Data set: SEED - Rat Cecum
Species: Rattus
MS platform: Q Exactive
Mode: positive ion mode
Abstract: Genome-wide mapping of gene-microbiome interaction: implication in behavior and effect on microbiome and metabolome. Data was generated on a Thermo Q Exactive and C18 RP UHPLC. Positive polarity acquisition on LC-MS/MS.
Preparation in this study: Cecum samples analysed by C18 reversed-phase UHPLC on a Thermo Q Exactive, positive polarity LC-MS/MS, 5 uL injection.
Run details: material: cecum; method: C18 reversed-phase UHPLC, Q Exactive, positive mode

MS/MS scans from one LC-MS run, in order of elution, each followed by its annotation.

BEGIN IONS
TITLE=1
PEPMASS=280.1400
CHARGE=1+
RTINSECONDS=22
55.0547 9 C4H7+
70.0653 28 C4H8N+
72.0811 9 C4H10N+
81.0336 26 C5H5O+
84.0444 15 C4H6NO+
84.0808 100 C5H10N+
85.0283 6 C4H5O2+
85.0843 6
86.0965 27 C5H12N+
96.0442 7 C5H6NO+
97.0285 7 C5H5O2+
98.0600 5 C5H8NO+
100.0755 5 C5H10NO+
101.0597 23 C5H9O2+
104.1069 30 C5H14NO+
110.0602 7 C6H8NO+
112.0756 10 C6H10NO+
116.0708 6 C5H10NO2+
128.0704 63 C6H10NO2+
129.0733 5
130.0861 62 C6H12NO2+
131.0899 6
136.0758 7 C8H10NO+
142.0864 6 C7H12NO2+
147.1127 5
180.0657 9 C9H10NO3+
181.0965 6
183.0752 5
196.0965 17 C10H14NO3+ loss of CH8O4
208.0977 6
216.1225 18 C10H18NO4+ loss of CH2O2 + H2O
221.0189 38
225.1230 26
244.1179 22 C11H18NO5+ loss of 2 H2O
262.1285 78 C11H20NO6+ loss of H2O
280.1428 14
END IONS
Ion C11H22NO7+, likely [M+H]+ of C11H21NO7; structure open.
Chance of each structure for C11H21NO7 [M+H]+: O=C(O)CCCCNCC(=O)C(O)C(O)C(O)CO: 8% | CC(C)C(NC(C=O)C(O)C(O)C(O)CO)C(=O)O: 5% | CC(C)C(NCC(=O)C(O)C(O)C(O)CO)C(=O)O: 3% | something else: 84%

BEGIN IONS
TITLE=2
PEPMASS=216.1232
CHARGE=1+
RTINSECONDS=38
56.0501 3
58.0286 3
60.0448 5 C2H6NO+
68.9301 3
70.0654 15 C4H8N+
72.0811 7
84.0443 8
84.0812 4 C5H10N+
86.0966 12
97.8613 3
112.0758 4 C6H10NO+
116.0702 4
128.0699 4 C6H10NO2+ loss of C4H8O2
130.9594 3
138.0912 54 C8H12NO+ loss of C2H6O3
152.1068 18 C9H14NO+ loss of CH2O2 + H2O
157.0259 4
180.1016 5 C10H14NO2+ loss of 2 H2O
198.1121 100 C10H16NO3+ loss of H2O
199.1151 4
200.9220 3
207.2055 3
216.1231 15 precursor
END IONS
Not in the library, but it fragments like swainsonine (OC1CN2CCCC(O)C2C1O) offset by +42.0106 = +C2H2O. Likely C10H17NO4, observed as [M+H]+. The scaffold is a hypothesis.

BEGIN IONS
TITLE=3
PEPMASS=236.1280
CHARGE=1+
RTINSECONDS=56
83.0493 2
101.0600 3
105.0698 100 C8H9+
106.0732 4
119.0729 2
120.0808 4
134.0964 5
137.1076 4
146.0967 2 C10H12N+ loss of C3H6O3
148.1120 2
176.0730 2
176.1073 2 C11H14NO+ loss of C2H4O2
190.1221 14 C12H16NO+ loss of CH2O2
218.0929 21 C13H14O3+•
218.1149 5
236.1287 90 precursor
END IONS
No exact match. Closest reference: a known compound, CC(O)C(NCCc1ccccc1)C(=O)O ([M+H]+ 224.1281), shifted by +12.0000 (+C). That gives C13H17NO3 ([M+H]+). The scaffold is a hypothesis.

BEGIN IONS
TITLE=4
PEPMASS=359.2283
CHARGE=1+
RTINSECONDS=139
51.9191 5
70.0655 43 C4H8N+
72.0809 100 C4H10N+
84.0447 9 C4H6NO+
84.0810 8 C5H10N+
86.0966 52 C5H12N+
116.0710 8 C5H10NO2+
117.1020 8 C5H13N2O+
129.1026 12 C6H13N2O+
171.1123 9 C8H15N2O2+
199.8435 8
228.1343 17 C10H18N3O3+
242.1495 7 C11H20N3O3+
263.2527 10
END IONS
Ion C16H31N4O5+, likely [M+H]+ of C16H30N4O5; structure open.
Chance of each structure for C16H30N4O5 [M+H]+: Val-Gln-Ile, CCC(C)C(NC(=O)C(CCC(N)=O)NC(=O)C(N)C(C)C)C(=O)O: 15% | Val-Gln-Leu, CC(C)CC(NC(=O)C(CCC(N)=O)NC(=O)C(N)C(C)C)C(=O)O: 13% | something else: 72%

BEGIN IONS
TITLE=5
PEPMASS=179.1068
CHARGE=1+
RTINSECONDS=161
56.9652 5
79.0543 2
91.0542 21 C7H7+ loss of C4H8O2
97.9912 2
105.0698 7 C8H9+ loss of C3H6O2
107.0854 2
117.0699 5 C9H9+ loss of C2H6O2
119.0854 100 C9H11+ loss of C2H4O2
120.0888 6
133.1010 29 C10H13+ loss of CH2O2
135.0798 4
137.0596 6 C8H9O2+ loss of C3H6
137.0959 12 C9H13O+ loss of C2H2O
161.0960 15 C11H13O+ loss of H2O
179.1064 25 precursor
END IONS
The ion is C11H15O2+.

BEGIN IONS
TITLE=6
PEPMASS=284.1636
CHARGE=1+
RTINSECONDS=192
55.0547 7 C4H7+
84.0808 4 C5H10N+
86.0967 4 C5H12N+
101.0599 5 C5H9O2+
153.0376 3
184.1117 43 C13H14N+
184.1453 5
185.1159 4
261.0427 4
284.1641 100 precursor
END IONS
Ion C18H22NO2+, likely [M]+ of C18H22NO2; structure open.
Chance of each structure for C18H22NO2 [M]+: Cc1cc(-c2ccccc2)cc(C)[n+]1CCCCC(=O)O (in silico): 15% | something else: 85%

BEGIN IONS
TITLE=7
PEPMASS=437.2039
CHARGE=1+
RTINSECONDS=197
70.0654 7 C4H8N+
84.0437 5 C4H6NO+
86.0965 12 C5H12N+
103.9194 5
130.0867 6 C6H12NO2+
161.1518 6
287.7613 7
437.2046 100 precursor
END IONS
Ion C23H30N2NaO5+, likely [M+Na]+ of C23H30N2O5; structure open. Class: Phenols. Another ion of the same compound would help confirm this.

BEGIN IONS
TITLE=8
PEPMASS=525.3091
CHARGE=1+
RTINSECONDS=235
68.9863 6
72.0811 29 C4H10N+
86.0964 100 C5H12N+
120.0805 80 C8H10N+
132.8279 6
134.0645 6
219.1496 67 C13H19N2O+
247.1442 40 C14H19N2O2+
279.1705 29 C15H23N2O3+
283.1998 7
468.0801 7
END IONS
Ion C29H41N4O5+, likely [M+H]+ of C29H40N4O5; structure open.
Chance of each structure for C29H40N4O5 [M+H]+: CC(C)CC(NC(=O)C(NC(=O)C(N)Cc1ccccc1)C(C)C)C(=O)NC(Cc1ccccc1)C(=O)O (in silico): 18% | CCC(C)C(NC(=O)C(NC(=O)C(N)Cc1ccccc1)C(C)C)C(=O)NC(Cc1ccccc1)C(=O)O (in silico): 5% | something else: 77%
